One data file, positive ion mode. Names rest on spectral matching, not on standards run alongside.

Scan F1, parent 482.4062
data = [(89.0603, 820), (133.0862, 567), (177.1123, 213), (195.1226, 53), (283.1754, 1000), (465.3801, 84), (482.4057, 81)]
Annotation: Likely formula C25H52O7 ([M+NH4]+, ion C25H56NO7+). (p = 0.92). It comes off at 2188 s.
Ranked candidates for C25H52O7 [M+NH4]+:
- CCCCCCCCCCCCCOCCOCCOCCOCCOCCOCCO, p=0.28
- CCCCCCCCCCCC(C)OCCOCCOCCOCCOCCOCCO (in silico), p=0.06
- not listed, p=0.66
Assigned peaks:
- 195.1226 C8H19O5+
- 283.1754 C12H27O7+ loss of C13H29N
- 465.3801 C25H53O7+ loss of NH3
- 482.4057 C25H56NO7+ (precursor)

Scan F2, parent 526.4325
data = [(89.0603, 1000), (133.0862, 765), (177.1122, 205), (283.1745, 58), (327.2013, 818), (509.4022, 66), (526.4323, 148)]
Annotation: Likely formula C27H56O8 ([M+NH4]+, ion C27H60NO8+). (p = 0.99). It comes off at 2188 s.
Ranked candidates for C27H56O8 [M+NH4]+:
- CCCCCCCCCCCCCOCCOCCOCCOCCOCCOCCOCCO, p=0.19
- CCCCCCCCCCCC(C)OCCOCCOCCOCCOCCOCCOCCO (in silico), p=0.10
- not listed, p=0.71
Assigned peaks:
- 327.2013 C14H31O8+ loss of C13H29N
- 526.4323 C27H60NO8+ (precursor)

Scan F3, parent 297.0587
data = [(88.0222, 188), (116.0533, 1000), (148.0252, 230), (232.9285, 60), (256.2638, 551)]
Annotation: [M+H]+ of C10H20N2S4. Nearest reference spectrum Disulfiram, CCN(CC)C(=S)SSC(=S)N(CC)CC; the fit is partial, so an isomer is as likely. It comes off at 2191 s.

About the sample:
Species: Piper nigrum
Mass spectrometer: Q Exactive
Study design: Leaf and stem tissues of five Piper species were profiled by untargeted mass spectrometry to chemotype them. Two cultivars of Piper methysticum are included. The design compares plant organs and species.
Material: leaf
Dataset: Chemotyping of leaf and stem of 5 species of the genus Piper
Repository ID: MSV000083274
